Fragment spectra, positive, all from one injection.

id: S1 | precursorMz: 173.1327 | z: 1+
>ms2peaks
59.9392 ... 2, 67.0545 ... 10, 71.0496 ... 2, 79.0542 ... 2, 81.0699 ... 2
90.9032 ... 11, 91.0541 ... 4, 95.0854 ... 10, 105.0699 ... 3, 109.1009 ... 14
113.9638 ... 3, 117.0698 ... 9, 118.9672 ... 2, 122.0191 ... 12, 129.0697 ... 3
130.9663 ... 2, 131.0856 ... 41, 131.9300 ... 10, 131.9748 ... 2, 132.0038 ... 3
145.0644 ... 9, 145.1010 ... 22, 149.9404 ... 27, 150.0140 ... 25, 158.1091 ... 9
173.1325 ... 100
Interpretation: Composition C13H17+; not identified further. Confidence 0.98. RT = 5.3 min.
Fragment ions: 67.0545 = C5H7+; 79.0542 = C6H7+; 81.0699 = C6H9+; 91.0541 = C7H7+; 95.0854 = C7H11+; 105.0699 = C8H9+; 109.1009 = C8H13+; 117.0698 = C9H9+; 129.0697 = C10H9+; 131.0856 = C10H11+; 145.1010 = C11H13+; 158.1091 = C12H14+•; 173.1325 = precursor

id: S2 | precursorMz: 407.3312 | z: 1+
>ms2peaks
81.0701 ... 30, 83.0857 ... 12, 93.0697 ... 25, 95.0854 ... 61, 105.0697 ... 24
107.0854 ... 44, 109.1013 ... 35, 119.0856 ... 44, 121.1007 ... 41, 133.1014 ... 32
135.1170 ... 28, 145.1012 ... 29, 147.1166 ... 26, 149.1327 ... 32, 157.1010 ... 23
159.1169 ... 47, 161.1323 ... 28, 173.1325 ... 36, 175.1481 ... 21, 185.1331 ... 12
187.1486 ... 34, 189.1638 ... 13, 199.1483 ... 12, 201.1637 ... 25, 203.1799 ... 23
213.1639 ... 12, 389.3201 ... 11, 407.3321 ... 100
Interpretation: Composition C29H43O+; not identified further. Confidence 0.95. RT = 5.5 min.
Fragment ions: 81.0701 = C6H9+; 83.0857 = C6H11+; 93.0697 = C7H9+; 95.0854 = C7H11+; 105.0697 = C8H9+; 107.0854 = C8H11+; 109.1013 = C8H13+; 119.0856 = C9H11+; 121.1007 = C9H13+; 133.1014 = C10H13+; 135.1170 = C10H15+; 145.1012 = C11H13+; 147.1166 = C11H15+; 149.1327 = C11H17+; 157.1010 = C12H13+; 159.1169 = C12H15+; 161.1323 = C12H17+; 173.1325 = C13H17+; 175.1481 = C13H19+; 185.1331 = C14H17+; 187.1486 = C14H19+; 189.1638 = C14H21+; 199.1483 = C15H19+; 201.1637 = C15H21+; 203.1799 = C15H23+; 213.1639 = C16H21+; 389.3201 = C29H41+; 407.3321 = precursor

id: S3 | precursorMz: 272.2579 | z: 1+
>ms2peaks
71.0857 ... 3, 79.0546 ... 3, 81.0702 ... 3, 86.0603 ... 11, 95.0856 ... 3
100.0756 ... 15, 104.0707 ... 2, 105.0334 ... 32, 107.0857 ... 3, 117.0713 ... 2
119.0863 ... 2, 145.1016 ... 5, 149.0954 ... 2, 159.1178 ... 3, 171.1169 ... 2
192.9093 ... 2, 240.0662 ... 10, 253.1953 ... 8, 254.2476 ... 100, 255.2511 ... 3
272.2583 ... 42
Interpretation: Ion C16H34NO2+, likely [M+H]+ of C16H33NO2; structure open. Confidence 0.86. RT = 5.2 min.
Fragment ions: 86.0603 = C4H8NO+; 100.0756 = C5H10NO+; 254.2476 = C16H32NO+; 272.2583 = precursor

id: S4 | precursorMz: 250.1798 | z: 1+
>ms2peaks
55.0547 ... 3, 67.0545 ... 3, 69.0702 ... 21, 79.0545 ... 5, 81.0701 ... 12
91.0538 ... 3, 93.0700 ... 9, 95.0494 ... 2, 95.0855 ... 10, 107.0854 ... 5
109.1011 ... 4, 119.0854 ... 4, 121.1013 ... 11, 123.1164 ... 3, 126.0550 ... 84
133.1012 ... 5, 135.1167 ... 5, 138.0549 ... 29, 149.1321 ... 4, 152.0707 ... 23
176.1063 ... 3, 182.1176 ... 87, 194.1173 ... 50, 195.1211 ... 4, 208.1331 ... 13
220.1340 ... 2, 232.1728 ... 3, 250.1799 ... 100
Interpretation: Composition C15H24NO2+; not identified further. Confidence 1.00. RT = 5.6 min.
Fragment ions: 69.0702 = C5H9+; 79.0545 = C6H7+; 81.0701 = C6H9+; 93.0700 = C7H9+; 95.0855 = C7H11+; 107.0854 = C8H11+; 109.1011 = C8H13+; 119.0854 = C9H11+; 121.1013 = C9H13+; 126.0550 = C6H8NO2+; 133.1012 = C10H13+; 135.1167 = C10H15+; 138.0549 = C7H8NO2+; 149.1321 = C11H17+; 152.0707 = C8H10NO2+; 182.1176 = C10H16NO2+; 194.1173 = C11H16NO2+; 208.1331 = C12H18NO2+; 250.1799 = precursor

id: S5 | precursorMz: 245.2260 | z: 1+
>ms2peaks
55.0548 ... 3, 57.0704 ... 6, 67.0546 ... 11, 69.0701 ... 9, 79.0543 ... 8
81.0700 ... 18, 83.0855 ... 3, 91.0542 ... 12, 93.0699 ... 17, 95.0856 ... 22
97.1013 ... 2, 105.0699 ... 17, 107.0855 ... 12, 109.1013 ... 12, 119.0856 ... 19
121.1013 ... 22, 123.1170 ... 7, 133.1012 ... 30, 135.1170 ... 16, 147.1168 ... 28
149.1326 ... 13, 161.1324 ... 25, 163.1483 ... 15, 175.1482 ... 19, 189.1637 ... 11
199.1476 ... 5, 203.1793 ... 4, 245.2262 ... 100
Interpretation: Composition C18H29+; not identified further. Confidence 1.00. RT = 5.2 min.
Fragment ions: 55.0548 = C4H7+; 57.0704 = C4H9+; 67.0546 = C5H7+; 69.0701 = C5H9+; 79.0543 = C6H7+; 81.0700 = C6H9+; 83.0855 = C6H11+; 91.0542 = C7H7+; 93.0699 = C7H9+; 95.0856 = C7H11+; 97.1013 = C7H13+; 105.0699 = C8H9+; 107.0855 = C8H11+; 109.1013 = C8H13+; 119.0856 = C9H11+; 121.1013 = C9H13+; 123.1170 = C9H15+; 133.1012 = C10H13+; 135.1170 = C10H15+; 147.1168 = C11H15+; 149.1326 = C11H17+; 161.1324 = C12H17+; 163.1483 = C12H19+; 175.1482 = C13H19+; 189.1637 = C14H21+; 203.1793 = C15H23+; 245.2262 = precursor

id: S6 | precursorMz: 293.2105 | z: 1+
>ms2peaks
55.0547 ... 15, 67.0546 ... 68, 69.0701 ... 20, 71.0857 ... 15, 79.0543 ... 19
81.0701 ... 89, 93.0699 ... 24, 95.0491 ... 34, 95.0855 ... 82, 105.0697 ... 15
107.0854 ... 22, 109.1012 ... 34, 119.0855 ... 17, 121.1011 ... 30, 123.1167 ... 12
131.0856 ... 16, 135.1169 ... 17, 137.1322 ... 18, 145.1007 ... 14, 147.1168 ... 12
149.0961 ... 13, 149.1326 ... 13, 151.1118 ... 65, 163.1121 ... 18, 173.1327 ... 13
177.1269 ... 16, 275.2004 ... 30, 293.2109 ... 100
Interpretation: Composition C18H29O3+; not identified further. Class: Fatty Acyls. Confidence 1.00. RT = 5.2 min.
Fragment ions: 55.0547 = C4H7+; 67.0546 = C5H7+; 69.0701 = C5H9+; 71.0857 = C5H11+; 79.0543 = C6H7+; 81.0701 = C6H9+; 93.0699 = C7H9+; 95.0491 = C6H7O+; 95.0855 = C7H11+; 105.0697 = C8H9+; 107.0854 = C8H11+; 109.1012 = C8H13+; 119.0855 = C9H11+; 121.1011 = C9H13+; 123.1167 = C9H15+; 131.0856 = C10H11+; 135.1169 = C10H15+; 137.1322 = C10H17+; 145.1007 = C11H13+; 147.1168 = C11H15+; 149.0961 = C10H13O+; 149.1326 = C11H17+; 151.1118 = C10H15O+; 163.1121 = C11H15O+; 173.1327 = C13H17+; 177.1269 = C12H17O+; 275.2004 = C18H27O2+; 293.2109 = precursor

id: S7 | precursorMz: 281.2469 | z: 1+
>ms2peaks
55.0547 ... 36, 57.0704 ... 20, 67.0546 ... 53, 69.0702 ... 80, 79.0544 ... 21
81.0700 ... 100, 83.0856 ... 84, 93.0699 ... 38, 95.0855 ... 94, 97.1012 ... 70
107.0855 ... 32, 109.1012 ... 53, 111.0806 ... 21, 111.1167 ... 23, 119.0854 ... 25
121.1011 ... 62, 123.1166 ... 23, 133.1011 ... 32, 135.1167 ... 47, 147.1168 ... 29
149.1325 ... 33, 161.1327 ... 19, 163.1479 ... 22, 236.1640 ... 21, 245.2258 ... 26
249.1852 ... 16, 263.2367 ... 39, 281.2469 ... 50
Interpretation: Composition C18H33O2+; not identified further. Class: Fatty Acyls. Confidence 1.00. RT = 5.2 min.
Fragment ions: 55.0547 = C4H7+; 57.0704 = C4H9+; 67.0546 = C5H7+; 69.0702 = C5H9+; 79.0544 = C6H7+; 81.0700 = C6H9+; 83.0856 = C6H11+; 93.0699 = C7H9+; 95.0855 = C7H11+; 97.1012 = C7H13+; 107.0855 = C8H11+; 109.1012 = C8H13+; 111.0806 = C7H11O+; 111.1167 = C8H15+; 119.0854 = C9H11+; 121.1011 = C9H13+; 123.1166 = C9H15+; 133.1011 = C10H13+; 135.1167 = C10H15+; 147.1168 = C11H15+; 149.1325 = C11H17+; 163.1479 = C12H19+; 245.2258 = C18H29+; 263.2367 = C18H31O+; 281.2469 = precursor

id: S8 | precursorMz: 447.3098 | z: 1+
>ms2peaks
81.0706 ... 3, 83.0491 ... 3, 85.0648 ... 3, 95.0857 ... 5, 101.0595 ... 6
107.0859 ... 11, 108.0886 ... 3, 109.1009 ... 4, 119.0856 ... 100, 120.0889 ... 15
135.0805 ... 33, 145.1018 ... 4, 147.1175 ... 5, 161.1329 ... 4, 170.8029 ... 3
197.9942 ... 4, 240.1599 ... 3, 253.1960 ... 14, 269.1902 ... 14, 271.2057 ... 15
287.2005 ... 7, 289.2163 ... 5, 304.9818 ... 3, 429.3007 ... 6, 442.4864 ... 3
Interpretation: Composition C27H43O5+; not identified further. Confidence 0.92. RT = 5.5 min.
Fragment ions: 95.0857 = C7H11+; 101.0595 = C5H9O2+; 107.0859 = C8H11+; 119.0856 = C9H11+; 135.0805 = C9H11O+; 145.1018 = C11H13+; 147.1175 = C11H15+; 161.1329 = C12H17+; 253.1960 = C19H25+; 269.1902 = C19H25O+; 271.2057 = C19H27O+; 287.2005 = C19H27O2+; 289.2163 = C19H29O2+; 429.3007 = C27H41O4+

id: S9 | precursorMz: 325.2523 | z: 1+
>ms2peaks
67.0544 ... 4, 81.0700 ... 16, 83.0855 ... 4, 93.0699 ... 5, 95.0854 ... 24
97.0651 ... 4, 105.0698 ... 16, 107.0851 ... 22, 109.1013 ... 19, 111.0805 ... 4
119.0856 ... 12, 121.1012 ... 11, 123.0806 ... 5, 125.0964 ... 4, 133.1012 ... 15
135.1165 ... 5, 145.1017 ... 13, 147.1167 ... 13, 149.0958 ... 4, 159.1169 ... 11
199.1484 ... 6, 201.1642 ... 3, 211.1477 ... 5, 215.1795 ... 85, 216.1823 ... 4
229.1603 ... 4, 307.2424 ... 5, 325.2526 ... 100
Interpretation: Composition C23H33O+; not identified further. Confidence 0.99. RT = 5.4 min.
Fragment ions: 67.0544 = C5H7+; 81.0700 = C6H9+; 83.0855 = C6H11+; 93.0699 = C7H9+; 95.0854 = C7H11+; 97.0651 = C6H9O+; 105.0698 = C8H9+; 107.0851 = C8H11+; 109.1013 = C8H13+; 111.0805 = C7H11O+; 119.0856 = C9H11+; 121.1012 = C9H13+; 123.0806 = C8H11O+; 125.0964 = C8H13O+; 133.1012 = C10H13+; 135.1165 = C10H15+; 145.1017 = C11H13+; 147.1167 = C11H15+; 149.0958 = C10H13O+; 159.1169 = C12H15+; 199.1484 = C15H19+; 201.1642 = C15H21+; 211.1477 = C16H19+; 215.1795 = C16H23+; 307.2424 = C23H31+; 325.2526 = precursor

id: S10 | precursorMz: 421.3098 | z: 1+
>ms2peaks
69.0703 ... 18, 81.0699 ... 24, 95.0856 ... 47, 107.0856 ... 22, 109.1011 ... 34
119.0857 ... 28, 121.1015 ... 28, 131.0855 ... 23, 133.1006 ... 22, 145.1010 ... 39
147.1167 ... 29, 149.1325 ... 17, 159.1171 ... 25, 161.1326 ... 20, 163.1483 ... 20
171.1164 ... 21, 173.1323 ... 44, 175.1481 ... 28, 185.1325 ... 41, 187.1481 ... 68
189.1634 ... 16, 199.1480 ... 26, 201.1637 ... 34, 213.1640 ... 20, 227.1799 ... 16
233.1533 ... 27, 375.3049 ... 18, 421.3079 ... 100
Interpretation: Composition C29H41O2+; not identified further. Confidence 0.99. RT = 5.4 min.
Fragment ions: 69.0703 = C5H9+; 81.0699 = C6H9+; 95.0856 = C7H11+; 107.0856 = C8H11+; 109.1011 = C8H13+; 119.0857 = C9H11+; 121.1015 = C9H13+; 131.0855 = C10H11+; 133.1006 = C10H13+; 145.1010 = C11H13+; 147.1167 = C11H15+; 149.1325 = C11H17+; 159.1171 = C12H15+; 161.1326 = C12H17+; 163.1483 = C12H19+; 171.1164 = C13H15+; 173.1323 = C13H17+; 175.1481 = C13H19+; 185.1325 = C14H17+; 187.1481 = C14H19+; 189.1634 = C14H21+; 199.1480 = C15H19+; 201.1637 = C15H21+; 213.1640 = C16H21+; 227.1799 = C17H23+; 233.1533 = C15H21O2+; 375.3049 = C28H39+; 421.3079 = precursor

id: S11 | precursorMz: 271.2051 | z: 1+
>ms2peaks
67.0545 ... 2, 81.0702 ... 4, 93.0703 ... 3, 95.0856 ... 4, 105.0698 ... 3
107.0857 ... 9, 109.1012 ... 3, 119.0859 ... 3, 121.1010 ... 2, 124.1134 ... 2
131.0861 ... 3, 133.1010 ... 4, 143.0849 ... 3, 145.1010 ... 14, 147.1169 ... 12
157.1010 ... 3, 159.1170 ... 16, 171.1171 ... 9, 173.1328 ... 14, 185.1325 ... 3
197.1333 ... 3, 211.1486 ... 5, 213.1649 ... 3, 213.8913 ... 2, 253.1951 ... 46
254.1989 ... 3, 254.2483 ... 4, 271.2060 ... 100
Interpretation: Composition C19H27O+; not identified further. Class: Steroids and steroid derivatives. Confidence 1.00. RT = 5.2 min.
Fragment ions: 81.0702 = C6H9+; 93.0703 = C7H9+; 95.0856 = C7H11+; 105.0698 = C8H9+; 107.0857 = C8H11+; 109.1012 = C8H13+; 119.0859 = C9H11+; 121.1010 = C9H13+; 131.0861 = C10H11+; 133.1010 = C10H13+; 143.0849 = C11H11+; 145.1010 = C11H13+; 147.1169 = C11H15+; 157.1010 = C12H13+; 159.1170 = C12H15+; 171.1171 = C13H15+; 173.1328 = C13H17+; 185.1325 = C14H17+; 197.1333 = C15H17+; 211.1486 = C16H19+; 253.1951 = C19H25+; 271.2060 = precursor

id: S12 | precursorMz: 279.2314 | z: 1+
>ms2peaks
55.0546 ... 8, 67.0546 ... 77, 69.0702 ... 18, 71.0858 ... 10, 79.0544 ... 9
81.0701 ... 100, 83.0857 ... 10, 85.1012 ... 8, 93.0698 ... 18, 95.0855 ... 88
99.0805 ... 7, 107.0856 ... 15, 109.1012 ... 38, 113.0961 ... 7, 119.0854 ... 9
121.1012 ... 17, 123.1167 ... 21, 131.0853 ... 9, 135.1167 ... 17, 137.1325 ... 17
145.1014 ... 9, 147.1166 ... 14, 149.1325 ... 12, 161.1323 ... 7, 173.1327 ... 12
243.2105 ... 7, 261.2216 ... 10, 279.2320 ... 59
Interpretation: Composition C18H31O2+; not identified further. Class: Fatty Acyls. Confidence 1.00. RT = 5.2 min.
Fragment ions: 55.0546 = C4H7+; 67.0546 = C5H7+; 69.0702 = C5H9+; 71.0858 = C5H11+; 79.0544 = C6H7+; 81.0701 = C6H9+; 83.0857 = C6H11+; 85.1012 = C6H13+; 93.0698 = C7H9+; 95.0855 = C7H11+; 99.0805 = C6H11O+; 107.0856 = C8H11+; 109.1012 = C8H13+; 113.0961 = C7H13O+; 119.0854 = C9H11+; 121.1012 = C9H13+; 123.1167 = C9H15+; 131.0853 = C10H11+; 135.1167 = C10H15+; 137.1325 = C10H17+; 145.1014 = C11H13+; 147.1166 = C11H15+; 149.1325 = C11H17+; 161.1323 = C12H17+; 243.2105 = C18H27+; 261.2216 = C18H29O+; 279.2320 = precursor

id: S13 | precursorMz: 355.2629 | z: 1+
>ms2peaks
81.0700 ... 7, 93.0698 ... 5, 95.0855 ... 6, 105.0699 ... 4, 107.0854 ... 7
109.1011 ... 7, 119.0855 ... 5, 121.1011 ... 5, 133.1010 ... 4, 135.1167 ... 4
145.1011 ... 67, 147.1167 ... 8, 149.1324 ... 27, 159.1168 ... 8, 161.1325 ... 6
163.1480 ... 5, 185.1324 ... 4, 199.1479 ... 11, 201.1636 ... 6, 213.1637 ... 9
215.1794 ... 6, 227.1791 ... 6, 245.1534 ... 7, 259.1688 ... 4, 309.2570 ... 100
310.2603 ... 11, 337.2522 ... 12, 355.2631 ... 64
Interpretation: Composition C24H35O2+; not identified further. Class: Steroids and steroid derivatives. Confidence 1.00. RT = 5.4 min.
Fragment ions: 81.0700 = C6H9+; 93.0698 = C7H9+; 95.0855 = C7H11+; 107.0854 = C8H11+; 109.1011 = C8H13+; 119.0855 = C9H11+; 121.1011 = C9H13+; 133.1010 = C10H13+; 135.1167 = C10H15+; 145.1011 = C11H13+; 147.1167 = C11H15+; 149.1324 = C11H17+; 159.1168 = C12H15+; 161.1325 = C12H17+; 163.1480 = C12H19+; 199.1479 = C15H19+; 201.1636 = C15H21+; 213.1637 = C16H21+; 215.1794 = C16H23+; 227.1791 = C17H23+; 245.1534 = C16H21O2+; 259.1688 = C17H23O2+; 309.2570 = C23H33+; 337.2522 = C24H33O+; 355.2631 = precursor

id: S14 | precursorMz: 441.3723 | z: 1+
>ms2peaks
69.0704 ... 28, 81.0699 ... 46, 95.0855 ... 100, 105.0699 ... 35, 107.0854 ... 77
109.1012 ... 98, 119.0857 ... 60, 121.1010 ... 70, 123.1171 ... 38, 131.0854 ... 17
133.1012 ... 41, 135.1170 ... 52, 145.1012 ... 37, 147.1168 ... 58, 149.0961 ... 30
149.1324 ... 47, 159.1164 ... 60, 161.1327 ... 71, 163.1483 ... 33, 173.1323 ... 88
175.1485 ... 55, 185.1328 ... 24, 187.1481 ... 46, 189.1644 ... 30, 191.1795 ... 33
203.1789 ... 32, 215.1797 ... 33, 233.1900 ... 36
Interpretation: Composition C30H49O2+; not identified further. Class: Prenol lipids. Confidence 1.00. RT = 5.4 min.
Fragment ions: 69.0704 = C5H9+; 81.0699 = C6H9+; 95.0855 = C7H11+; 105.0699 = C8H9+; 107.0854 = C8H11+; 109.1012 = C8H13+; 119.0857 = C9H11+; 121.1010 = C9H13+; 123.1171 = C9H15+; 131.0854 = C10H11+; 133.1012 = C10H13+; 135.1170 = C10H15+; 145.1012 = C11H13+; 147.1168 = C11H15+; 149.0961 = C10H13O+; 149.1324 = C11H17+; 159.1164 = C12H15+; 161.1327 = C12H17+; 163.1483 = C12H19+; 173.1323 = C13H17+; 175.1485 = C13H19+; 185.1328 = C14H17+; 187.1481 = C14H19+; 189.1644 = C14H21+; 191.1795 = C14H23+; 203.1789 = C15H23+; 215.1797 = C16H23+; 233.1900 = C16H25O+

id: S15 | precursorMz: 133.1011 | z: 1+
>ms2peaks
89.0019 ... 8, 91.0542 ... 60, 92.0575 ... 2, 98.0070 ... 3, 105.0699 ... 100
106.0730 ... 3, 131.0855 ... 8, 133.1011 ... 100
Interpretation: Composition C10H13+; not identified further. Confidence 1.00. RT = 5.2 min.
Fragment ions: 91.0542 = C7H7+; 105.0699 = C8H9+; 133.1011 = precursor

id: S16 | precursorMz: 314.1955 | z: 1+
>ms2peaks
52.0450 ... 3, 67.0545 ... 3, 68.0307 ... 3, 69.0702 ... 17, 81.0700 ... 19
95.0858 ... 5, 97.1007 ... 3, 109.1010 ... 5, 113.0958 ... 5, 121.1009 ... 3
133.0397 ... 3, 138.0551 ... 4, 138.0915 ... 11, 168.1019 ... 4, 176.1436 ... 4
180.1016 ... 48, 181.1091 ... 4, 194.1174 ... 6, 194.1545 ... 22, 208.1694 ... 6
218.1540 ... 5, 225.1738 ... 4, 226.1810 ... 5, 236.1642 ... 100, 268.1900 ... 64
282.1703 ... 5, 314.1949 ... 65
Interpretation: Ion C16H28NO5+, likely [M+H]+ of C16H27NO5; structure open. Confidence 0.92. RT = 5.3 min.
Fragment ions: 69.0702 = C5H9+; 81.0700 = C6H9+; 95.0858 = C7H11+; 109.1010 = C8H13+; 113.0958 = C7H13O+; 138.0915 = C8H12NO+; 168.1019 = C9H14NO2+; 180.1016 = C10H14NO2+; 194.1174 = C11H16NO2+; 194.1545 = C12H20NO+; 208.1694 = C13H22NO+; 218.1540 = C14H20NO+; 226.1810 = C13H24NO2+; 236.1642 = C14H22NO2+; 268.1900 = C15H26NO3+; 282.1703 = C15H24NO4+; 314.1949 = precursor

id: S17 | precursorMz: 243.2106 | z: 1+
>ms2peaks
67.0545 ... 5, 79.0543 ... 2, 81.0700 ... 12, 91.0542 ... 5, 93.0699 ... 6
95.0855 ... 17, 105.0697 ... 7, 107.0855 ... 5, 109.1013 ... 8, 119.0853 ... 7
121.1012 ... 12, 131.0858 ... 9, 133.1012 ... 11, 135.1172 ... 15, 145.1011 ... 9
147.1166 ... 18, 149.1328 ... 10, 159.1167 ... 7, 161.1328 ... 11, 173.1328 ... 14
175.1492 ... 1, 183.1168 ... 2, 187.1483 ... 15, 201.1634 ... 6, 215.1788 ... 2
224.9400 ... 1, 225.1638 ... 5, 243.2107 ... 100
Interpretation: Composition C18H27+; not identified further. Confidence 1.00. RT = 5.2 min.
Fragment ions: 67.0545 = C5H7+; 79.0543 = C6H7+; 81.0700 = C6H9+; 91.0542 = C7H7+; 93.0699 = C7H9+; 95.0855 = C7H11+; 105.0697 = C8H9+; 107.0855 = C8H11+; 109.1013 = C8H13+; 119.0853 = C9H11+; 121.1012 = C9H13+; 131.0858 = C10H11+; 133.1012 = C10H13+; 135.1172 = C10H15+; 145.1011 = C11H13+; 147.1166 = C11H15+; 149.1328 = C11H17+; 159.1167 = C12H15+; 161.1328 = C12H17+; 173.1328 = C13H17+; 175.1492 = C13H19+; 187.1483 = C14H19+; 201.1634 = C15H21+; 215.1788 = C16H23+; 243.2107 = precursor

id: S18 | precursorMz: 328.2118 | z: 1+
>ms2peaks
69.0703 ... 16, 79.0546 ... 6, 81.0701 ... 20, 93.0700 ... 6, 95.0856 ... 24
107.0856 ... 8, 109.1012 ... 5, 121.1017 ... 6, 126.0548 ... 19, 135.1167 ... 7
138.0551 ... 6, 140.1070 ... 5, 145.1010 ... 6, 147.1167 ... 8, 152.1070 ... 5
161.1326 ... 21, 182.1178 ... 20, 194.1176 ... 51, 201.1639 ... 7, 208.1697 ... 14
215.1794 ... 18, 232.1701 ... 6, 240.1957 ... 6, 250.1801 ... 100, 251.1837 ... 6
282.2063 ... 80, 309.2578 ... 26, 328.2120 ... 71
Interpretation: Composition C17H30NO5+; not identified further. Confidence 0.99. RT = 5.5 min.
Fragment ions: 69.0703 = C5H9+; 79.0546 = C6H7+; 81.0701 = C6H9+; 93.0700 = C7H9+; 95.0856 = C7H11+; 107.0856 = C8H11+; 109.1012 = C8H13+; 121.1017 = C9H13+; 126.0548 = C6H8NO2+; 135.1167 = C10H15+; 138.0551 = C7H8NO2+; 140.1070 = C8H14NO+; 145.1010 = C11H13+; 147.1167 = C11H15+; 152.1070 = C9H14NO+; 161.1326 = C12H17+; 182.1178 = C10H16NO2+; 194.1176 = C11H16NO2+; 201.1639 = C15H21+; 208.1697 = C13H22NO+; 215.1794 = C16H23+; 232.1701 = C15H22NO+; 240.1957 = C14H26NO2+; 250.1801 = C15H24NO2+; 282.2063 = C16H28NO3+; 328.2120 = precursor

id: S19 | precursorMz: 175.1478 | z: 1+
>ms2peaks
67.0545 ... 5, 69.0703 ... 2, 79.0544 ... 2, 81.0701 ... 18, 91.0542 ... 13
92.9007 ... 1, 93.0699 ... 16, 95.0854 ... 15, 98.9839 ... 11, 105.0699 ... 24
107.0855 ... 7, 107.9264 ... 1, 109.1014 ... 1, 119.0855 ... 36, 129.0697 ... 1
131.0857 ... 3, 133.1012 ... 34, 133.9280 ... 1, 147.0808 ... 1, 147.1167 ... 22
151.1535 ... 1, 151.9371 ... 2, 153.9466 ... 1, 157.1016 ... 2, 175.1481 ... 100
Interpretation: Composition C13H19+; not identified further. Confidence 1.00. RT = 5.2 min.
Structure candidates for C13H20O [M+H-H2O]+, most likely first: 2,5,5-trimethyl-1,3,6,7-tetrahydronaphthalen-2-ol, CC1(O)CC=C2C(=CCCC2(C)C)C1: 0.12; CC1=CC2=CC(O)CC(C)(C)C2CC1 (in silico): 0.03; other: 0.85
Fragment ions: 67.0545 = C5H7+; 69.0703 = C5H9+; 79.0544 = C6H7+; 81.0701 = C6H9+; 91.0542 = C7H7+; 93.0699 = C7H9+; 95.0854 = C7H11+; 105.0699 = C8H9+; 107.0855 = C8H11+; 119.0855 = C9H11+; 131.0857 = C10H11+; 133.1012 = C10H13+; 147.1167 = C11H15+; 175.1481 = precursor

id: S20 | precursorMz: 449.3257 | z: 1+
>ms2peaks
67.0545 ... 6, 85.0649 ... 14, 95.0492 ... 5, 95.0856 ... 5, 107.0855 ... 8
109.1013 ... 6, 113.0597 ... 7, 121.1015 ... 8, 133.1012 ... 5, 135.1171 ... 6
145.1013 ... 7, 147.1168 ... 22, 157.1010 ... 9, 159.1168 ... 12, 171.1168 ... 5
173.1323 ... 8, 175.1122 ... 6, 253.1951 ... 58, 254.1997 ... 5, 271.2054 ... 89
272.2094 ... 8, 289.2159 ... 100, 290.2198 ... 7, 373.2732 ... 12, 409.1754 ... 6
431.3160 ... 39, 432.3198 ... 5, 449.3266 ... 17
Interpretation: Composition C27H45O5+; not identified further. Confidence 1.00. RT = 5.5 min.
Fragment ions: 67.0545 = C5H7+; 85.0649 = C5H9O+; 95.0492 = C6H7O+; 95.0856 = C7H11+; 107.0855 = C8H11+; 109.1013 = C8H13+; 113.0597 = C6H9O2+; 121.1015 = C9H13+; 133.1012 = C10H13+; 135.1171 = C10H15+; 145.1013 = C11H13+; 147.1168 = C11H15+; 157.1010 = C12H13+; 159.1168 = C12H15+; 171.1168 = C13H15+; 173.1323 = C13H17+; 175.1122 = C12H15O+; 271.2054 = C19H27O+; 289.2159 = C19H29O2+; 373.2732 = C24H37O3+; 431.3160 = C27H43O4+; 449.3266 = precursor

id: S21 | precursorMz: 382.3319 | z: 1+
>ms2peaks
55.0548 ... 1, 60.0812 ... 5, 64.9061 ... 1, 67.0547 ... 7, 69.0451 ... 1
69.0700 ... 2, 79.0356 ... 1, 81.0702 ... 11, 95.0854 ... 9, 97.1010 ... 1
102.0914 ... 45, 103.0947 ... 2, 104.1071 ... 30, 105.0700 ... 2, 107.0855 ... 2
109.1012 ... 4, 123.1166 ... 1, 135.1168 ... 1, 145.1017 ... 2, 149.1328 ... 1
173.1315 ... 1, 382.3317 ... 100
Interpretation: Composition C23H44NO3+; not identified further. Class: Fatty Acyls. Confidence 1.00. RT = 5.5 min.
Fragment ions: 60.0812 = C3H10N+; 67.0547 = C5H7+; 81.0702 = C6H9+; 95.0854 = C7H11+; 102.0914 = C5H12NO+; 104.1071 = C5H14NO+; 107.0855 = C8H11+; 109.1012 = C8H13+; 382.3317 = precursor

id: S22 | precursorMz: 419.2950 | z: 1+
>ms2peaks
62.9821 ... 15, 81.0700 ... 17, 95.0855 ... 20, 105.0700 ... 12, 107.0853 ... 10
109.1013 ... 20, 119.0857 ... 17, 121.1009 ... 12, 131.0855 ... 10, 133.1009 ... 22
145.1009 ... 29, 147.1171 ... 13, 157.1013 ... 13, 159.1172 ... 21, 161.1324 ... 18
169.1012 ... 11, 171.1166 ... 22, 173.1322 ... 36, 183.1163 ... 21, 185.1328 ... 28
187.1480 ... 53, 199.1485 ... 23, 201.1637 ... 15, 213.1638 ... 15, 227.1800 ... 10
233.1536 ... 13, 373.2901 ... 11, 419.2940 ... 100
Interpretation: Composition C29H39O2+; not identified further. Confidence 0.91. RT = 5.4 min.
Fragment ions: 81.0700 = C6H9+; 95.0855 = C7H11+; 105.0700 = C8H9+; 107.0853 = C8H11+; 109.1013 = C8H13+; 119.0857 = C9H11+; 121.1009 = C9H13+; 131.0855 = C10H11+; 133.1009 = C10H13+; 145.1009 = C11H13+; 147.1171 = C11H15+; 157.1013 = C12H13+; 159.1172 = C12H15+; 161.1324 = C12H17+; 169.1012 = C13H13+; 171.1166 = C13H15+; 173.1322 = C13H17+; 183.1163 = C14H15+; 185.1328 = C14H17+; 187.1480 = C14H19+; 199.1485 = C15H19+; 201.1637 = C15H21+; 213.1638 = C16H21+; 227.1800 = C17H23+; 233.1536 = C15H21O2+; 373.2901 = C28H37+; 419.2940 = precursor

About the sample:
Source: Mus musculus
Instrument: Q Exactive
This injection: extract: methanol-water (1:1); strain: C57BL/6N; material: stool; sleep: sleep deprivation; method: C18 reverse phase, positive mode, Q Exactive; time: necropsy; treatment: MV; latitude and longitude as deposited: 42.06 N, 87.67 W
Dataset: ONR Primary - Stool
Accession: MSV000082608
